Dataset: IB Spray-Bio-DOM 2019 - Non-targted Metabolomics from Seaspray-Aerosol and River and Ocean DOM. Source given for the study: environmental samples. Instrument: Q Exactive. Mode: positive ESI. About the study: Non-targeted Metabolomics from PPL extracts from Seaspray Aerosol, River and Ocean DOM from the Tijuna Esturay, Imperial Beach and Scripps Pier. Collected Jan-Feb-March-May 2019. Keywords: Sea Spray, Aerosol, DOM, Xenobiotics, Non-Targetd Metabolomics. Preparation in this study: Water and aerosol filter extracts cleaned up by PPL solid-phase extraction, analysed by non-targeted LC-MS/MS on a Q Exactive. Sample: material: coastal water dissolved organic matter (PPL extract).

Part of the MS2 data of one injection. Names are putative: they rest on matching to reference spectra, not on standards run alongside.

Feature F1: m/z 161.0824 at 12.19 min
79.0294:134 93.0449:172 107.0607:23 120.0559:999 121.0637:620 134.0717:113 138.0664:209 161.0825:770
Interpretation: Ion formula C8H9N4+; adduct and structure open. Confidence 1.00.
Assigned peaks: m/z 161.0825 precursor; m/z 134.0717 C7H8N3+ (HCN lost); m/z 121.0637 C6H7N3+•; m/z 120.0559 C6H6N3+ (C2H3N lost); m/z 93.0449 C5H5N2+ (C3H4N2 lost); m/z 79.0294 C4H3N2+ (C4H6N2 lost)

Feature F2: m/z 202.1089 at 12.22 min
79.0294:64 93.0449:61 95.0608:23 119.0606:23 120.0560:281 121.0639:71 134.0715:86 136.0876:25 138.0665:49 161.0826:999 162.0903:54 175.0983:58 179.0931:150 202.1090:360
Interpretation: Ion formula C10H12N5+; adduct and structure open. Confidence 0.99.
Assigned peaks: m/z 202.1090 precursor; m/z 175.0983 C9H11N4+ (HCN lost); m/z 161.0826 C8H9N4+ (C2H3N lost); m/z 134.0715 C7H8N3+ (C3H4N2 lost); m/z 120.0560 C6H6N3+ (C4H6N2 lost); m/z 93.0449 C5H5N2+ (C5H7N3 lost); m/z 79.0294 C4H3N2+ (C6H9N3 lost)

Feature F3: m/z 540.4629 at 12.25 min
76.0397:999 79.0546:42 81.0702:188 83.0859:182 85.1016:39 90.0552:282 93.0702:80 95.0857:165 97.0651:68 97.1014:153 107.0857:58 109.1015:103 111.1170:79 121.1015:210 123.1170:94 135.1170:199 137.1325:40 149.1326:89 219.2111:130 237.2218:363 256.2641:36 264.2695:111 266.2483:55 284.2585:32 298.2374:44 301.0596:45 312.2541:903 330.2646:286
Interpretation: Ion formula C32H62NO5+; adduct and structure open. Likely class: Carboxylic acids and derivatives. Confidence 1.00.
Assigned peaks: m/z 330.2646 C18H36NO4+; m/z 312.2541 C18H34NO3+; m/z 298.2374 C17H32NO3+; m/z 266.2483 C17H32NO+; m/z 264.2695 C18H34N+; m/z 237.2218 C16H29O+; m/z 219.2111 C16H27+; m/z 149.1326 C11H17+; m/z 137.1325 C10H17+; m/z 135.1170 C10H15+; m/z 123.1170 C9H15+; m/z 121.1015 C9H13+; m/z 111.1170 C8H15+; m/z 109.1015 C8H13+; m/z 107.0857 C8H11+; m/z 97.1014 C7H13+; m/z 97.0651 C6H9O+; m/z 95.0857 C7H11+; m/z 93.0702 C7H9+; m/z 90.0552 C3H8NO2+; m/z 83.0859 C6H11+; m/z 81.0702 C6H9+; m/z 79.0546 C6H7+; m/z 76.0397 C2H6NO2+

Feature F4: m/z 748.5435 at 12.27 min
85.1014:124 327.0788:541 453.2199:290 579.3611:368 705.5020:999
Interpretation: No annotation.

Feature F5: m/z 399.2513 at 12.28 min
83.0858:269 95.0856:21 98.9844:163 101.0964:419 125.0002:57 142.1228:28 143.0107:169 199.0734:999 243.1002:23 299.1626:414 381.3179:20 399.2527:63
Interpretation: [M+H]+, C18H39O7P, CCCCOCCOP(=O)(OCCOCCCC)OCCOCCCC, Tri(butoxyethyl)phosphate [level 2]. Class: Organic acids and derivatives > Organic phosphoric acids and derivatives.
Assigned peaks: m/z 399.2527 precursor; m/z 299.1626 C12H28O6P+ (piece *OP(=O)(OCCOCCCC)OCCOCCCC); m/z 243.1002 C8H20O6P+ (C10H20O lost); m/z 199.0734 C6H16O5P+; m/z 143.0107 C2H8O5P+; m/z 125.0002 C2H6O4P+; m/z 101.0964 C6H13O+ (piece *CCOCCCC); m/z 98.9844 H4O4P+; m/z 83.0858 C6H11+

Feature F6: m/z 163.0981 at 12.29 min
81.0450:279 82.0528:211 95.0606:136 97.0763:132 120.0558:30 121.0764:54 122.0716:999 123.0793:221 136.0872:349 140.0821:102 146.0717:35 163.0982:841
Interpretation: Ion formula C8H11N4+; adduct and structure open. Confidence 1.00.
Assigned peaks: m/z 163.0982 precursor; m/z 136.0872 C7H10N3+ (HCN lost); m/z 123.0793 C6H9N3+•; m/z 122.0716 C6H8N3+ (C2H3N lost); m/z 121.0764 C7H9N2+ (CH2N2 lost); m/z 97.0763 C5H9N2+ (C3H2N2 lost); m/z 95.0606 C5H7N2+ (C3H4N2 lost); m/z 81.0450 C4H5N2+ (C4H6N2 lost)

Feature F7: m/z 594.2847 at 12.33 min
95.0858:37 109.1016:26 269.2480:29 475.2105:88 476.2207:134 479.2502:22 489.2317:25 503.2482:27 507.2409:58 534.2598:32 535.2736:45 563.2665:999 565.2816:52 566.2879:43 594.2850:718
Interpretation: No annotation.

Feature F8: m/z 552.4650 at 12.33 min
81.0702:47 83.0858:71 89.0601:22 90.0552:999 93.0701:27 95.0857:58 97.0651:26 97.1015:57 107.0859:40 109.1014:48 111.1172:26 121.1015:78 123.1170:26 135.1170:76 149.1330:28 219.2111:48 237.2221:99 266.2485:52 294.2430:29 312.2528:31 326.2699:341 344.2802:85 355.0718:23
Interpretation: Likely formula C33H61NO5 ([M+H]+, ion C33H62NO5+). Likely class: Carboxylic acids and derivatives. Confidence 0.98.
Assigned peaks: m/z 344.2802 C19H38NO4+; m/z 326.2699 C19H36NO3+; m/z 266.2485 C17H32NO+; m/z 237.2221 C16H29O+; m/z 219.2111 C16H27+; m/z 135.1170 C10H15+; m/z 121.1015 C9H13+; m/z 109.1014 C8H13+; m/z 97.1015 C7H13+; m/z 95.0857 C7H11+; m/z 90.0552 C3H8NO2+; m/z 83.0858 C6H11+; m/z 81.0702 C6H9+
Candidates for C33H61NO5 [M+H]+, with the chance of each: COC(=O)CNC(=O)CC(CCCCCCCCCCC(C)C)OC(=O)CCC=CCCCCCCC(C)C (in silico) (10%); COC(=O)CNC(=O)CC(CCCCCCCCCC(C)C)OC(=O)CCC=CCCCCCCCC(C)C (in silico) (3%); not listed (87%)

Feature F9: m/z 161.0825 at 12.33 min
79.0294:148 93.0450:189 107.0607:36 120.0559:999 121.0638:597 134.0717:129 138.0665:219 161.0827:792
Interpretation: Ion formula C8H9N4+; adduct and structure open. Confidence 1.00.
Assigned peaks: m/z 161.0827 precursor; m/z 134.0717 C7H8N3+ (HCN lost); m/z 121.0638 C6H7N3+•; m/z 120.0559 C6H6N3+ (C2H3N lost); m/z 93.0450 C5H5N2+ (C3H4N2 lost); m/z 79.0294 C4H3N2+ (C4H6N2 lost)

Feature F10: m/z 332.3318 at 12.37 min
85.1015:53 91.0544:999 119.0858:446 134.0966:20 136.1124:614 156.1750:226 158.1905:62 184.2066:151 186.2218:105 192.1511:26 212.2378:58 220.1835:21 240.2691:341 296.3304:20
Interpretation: No confident match or formula.

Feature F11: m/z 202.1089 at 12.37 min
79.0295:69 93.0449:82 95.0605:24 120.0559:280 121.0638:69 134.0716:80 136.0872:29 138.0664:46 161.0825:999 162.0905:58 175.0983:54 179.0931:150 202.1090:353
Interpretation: Ion formula C10H12N5+; adduct and structure open. Confidence 0.99.
Assigned peaks: m/z 202.1090 precursor; m/z 175.0983 C9H11N4+ (HCN lost); m/z 161.0825 C8H9N4+ (C2H3N lost); m/z 134.0716 C7H8N3+ (C3H4N2 lost); m/z 120.0559 C6H6N3+ (C4H6N2 lost); m/z 93.0449 C5H5N2+ (C5H7N3 lost); m/z 79.0295 C4H3N2+ (C6H9N3 lost)

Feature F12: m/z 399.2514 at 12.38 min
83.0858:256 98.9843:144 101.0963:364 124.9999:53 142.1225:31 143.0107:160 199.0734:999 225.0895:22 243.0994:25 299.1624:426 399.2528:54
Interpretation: Tri(butoxyethyl)phosphate, C18H39O7P, [M+H]+, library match (level 2). SMILES C(CC)COCCOP(=O)(OCCOCCCC)OCCOCCCC.
Assigned peaks: m/z 399.2528 precursor; m/z 299.1624 C12H28O6P+ (piece *OP(=O)(OCCOCCCC)OCCOCCCC); m/z 243.0994 C8H20O6P+ (C10H20O lost); m/z 225.0895 C8H18O5P+ (C10H22O2 lost); m/z 199.0734 C6H16O5P+; m/z 143.0107 C2H8O5P+; m/z 124.9999 C2H6O4P+; m/z 101.0963 C6H13O+ (piece *CCOCCCC); m/z 98.9843 H4O4P+; m/z 83.0858 C6H11+
